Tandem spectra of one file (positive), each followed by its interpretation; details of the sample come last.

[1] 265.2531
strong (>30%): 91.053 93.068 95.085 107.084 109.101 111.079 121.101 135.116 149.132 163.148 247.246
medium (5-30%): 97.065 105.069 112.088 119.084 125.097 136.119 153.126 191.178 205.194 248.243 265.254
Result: The ion is C18H33O+. Confidence 0.98. It comes off at 10.2 min.
Annotated peaks: m/z 95.085 C7H11+; m/z 97.065 C6H9O+; m/z 105.069 C8H9+; m/z 107.084 C8H11+; m/z 109.101 C8H13+; m/z 119.084 C9H11+; m/z 121.101 C9H13+; m/z 125.097 C8H13O+; m/z 135.116 C10H15+; m/z 149.132 C11H17+; m/z 153.126 C10H17O+; m/z 163.148 C12H19+; m/z 191.178 C14H23+; m/z 205.194 C15H25+; m/z 265.254 precursor

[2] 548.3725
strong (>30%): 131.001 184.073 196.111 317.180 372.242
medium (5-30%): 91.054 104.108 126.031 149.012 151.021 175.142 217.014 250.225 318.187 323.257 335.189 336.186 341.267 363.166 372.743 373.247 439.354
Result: [M+H]+ of LPC 20:2, C28H54NO7P (rule-based lipid annotation). It comes off at 10.3 min.
Annotated peaks: m/z 91.054 C7H7+; m/z 126.031 C2H9NO3P+; m/z 184.073 C5H15NO4P+; m/z 196.111 C14H14N+; m/z 323.257 C20H35O3+; m/z 341.267 C20H37O4+; m/z 439.354 C23H52O5P+

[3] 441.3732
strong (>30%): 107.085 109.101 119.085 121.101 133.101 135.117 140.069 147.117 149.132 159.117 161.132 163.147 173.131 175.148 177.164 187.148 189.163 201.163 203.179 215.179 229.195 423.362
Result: The ion is C30H49O2+. Likely class: Prenol lipids. Confidence 1.00. It comes off at 10.4 min.
Annotated peaks: m/z 107.085 C8H11+; m/z 109.101 C8H13+; m/z 119.085 C9H11+; m/z 121.101 C9H13+; m/z 133.101 C10H13+; m/z 135.117 C10H15+; m/z 147.117 C11H15+; m/z 149.132 C11H17+; m/z 159.117 C12H15+; m/z 161.132 C12H17+; m/z 163.147 C12H19+; m/z 173.131 C13H17+; m/z 175.148 C13H19+; m/z 177.164 C13H21+; m/z 187.148 C14H19+; m/z 189.163 C14H21+; m/z 201.163 C15H21+; m/z 203.179 C15H23+; m/z 215.179 C16H23+; m/z 229.195 C17H25+; m/z 423.362 C30H47O+

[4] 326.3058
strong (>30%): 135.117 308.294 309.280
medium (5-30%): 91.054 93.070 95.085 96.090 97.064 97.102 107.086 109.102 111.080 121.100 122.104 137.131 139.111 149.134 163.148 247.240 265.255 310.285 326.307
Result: Tentative: NAE 18:1 (C20H39NO2, [M+H]+). The chain is known only by its carbons and double bonds. It comes off at 11.0 min.
Annotated peaks: m/z 91.054 C7H7+; m/z 93.070 C7H9+; m/z 95.085 C7H11+; m/z 97.064 C6H9O+; m/z 107.086 C8H11+; m/z 111.080 C7H11O+; m/z 121.100 C9H13+; m/z 135.117 C10H15+; m/z 137.131 C10H17+; m/z 139.111 C9H15O+; m/z 163.148 C12H19+; m/z 308.294 C20H38NO+; m/z 309.280 C20H37O2+; m/z 326.307 precursor

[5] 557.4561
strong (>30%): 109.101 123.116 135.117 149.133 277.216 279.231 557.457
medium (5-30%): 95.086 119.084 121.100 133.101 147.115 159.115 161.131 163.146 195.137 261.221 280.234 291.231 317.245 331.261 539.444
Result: The ion is C36H61O4+. Confidence 0.91. It comes off at 11.2 min.
Annotated peaks: m/z 95.086 C7H11+; m/z 109.101 C8H13+; m/z 119.084 C9H11+; m/z 121.100 C9H13+; m/z 123.116 C9H15+; m/z 133.101 C10H13+; m/z 135.117 C10H15+; m/z 149.133 C11H17+; m/z 161.131 C12H17+; m/z 195.137 C12H19O2+; m/z 261.221 C18H29O+; m/z 277.216 C18H29O2+; m/z 279.231 C18H31O2+; m/z 291.231 C19H31O2+; m/z 317.245 C21H33O2+; m/z 331.261 C22H35O2+; m/z 539.444 C36H59O3+; m/z 557.457 precursor

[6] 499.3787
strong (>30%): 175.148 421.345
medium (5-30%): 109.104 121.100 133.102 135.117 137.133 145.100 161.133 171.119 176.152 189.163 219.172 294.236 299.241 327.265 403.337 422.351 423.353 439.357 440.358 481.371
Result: The ion is C32H51O4+. Confidence 1.00. It comes off at 13.0 min.
Annotated peaks: m/z 121.100 C9H13+; m/z 133.102 C10H13+; m/z 135.117 C10H15+; m/z 137.133 C10H17+; m/z 145.100 C11H13+; m/z 175.148 C13H19+; m/z 189.163 C14H21+; m/z 421.345 C30H45O+; m/z 439.357 C30H47O2+

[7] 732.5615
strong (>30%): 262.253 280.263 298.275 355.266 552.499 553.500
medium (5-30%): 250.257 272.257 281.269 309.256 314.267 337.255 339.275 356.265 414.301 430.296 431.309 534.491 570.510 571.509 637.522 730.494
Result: Likely formula C40H77NO10 ([M+H]+, ion C40H78NO10+). Confidence 0.93. It comes off at 13.2 min.
Annotated peaks: m/z 262.253 C18H32N+; m/z 272.257 C16H34NO2+; m/z 280.263 C18H34NO+; m/z 298.275 C18H36NO2+; m/z 309.256 C23H33+; m/z 314.267 C18H36NO3+; m/z 552.499 C34H66NO4+; m/z 570.510 C34H68NO5+; m/z 571.509 C38H67O3+; m/z 637.522 C35H73O9+

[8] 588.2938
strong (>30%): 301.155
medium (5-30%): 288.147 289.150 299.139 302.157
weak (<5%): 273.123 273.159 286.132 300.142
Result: No annotation. It comes off at 13.3 min.

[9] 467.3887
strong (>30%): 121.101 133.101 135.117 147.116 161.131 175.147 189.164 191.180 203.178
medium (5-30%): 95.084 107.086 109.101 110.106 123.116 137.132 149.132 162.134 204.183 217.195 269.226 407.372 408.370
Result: The ion is C32H51O2+. Likely class: Prenol lipids. Confidence 1.00. It comes off at 13.8 min.
Annotated peaks: m/z 95.084 C7H11+; m/z 107.086 C8H11+; m/z 109.101 C8H13+; m/z 121.101 C9H13+; m/z 123.116 C9H15+; m/z 133.101 C10H13+; m/z 135.117 C10H15+; m/z 137.132 C10H17+; m/z 147.116 C11H15+; m/z 149.132 C11H17+; m/z 161.131 C12H17+; m/z 175.147 C13H19+; m/z 189.164 C14H21+; m/z 191.180 C14H23+; m/z 217.195 C16H25+; m/z 269.226 C20H29+

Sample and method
Organisms in the study include: Homo sapiens, Rattus norvegicus
Mass spectrometer: maXis
Preparation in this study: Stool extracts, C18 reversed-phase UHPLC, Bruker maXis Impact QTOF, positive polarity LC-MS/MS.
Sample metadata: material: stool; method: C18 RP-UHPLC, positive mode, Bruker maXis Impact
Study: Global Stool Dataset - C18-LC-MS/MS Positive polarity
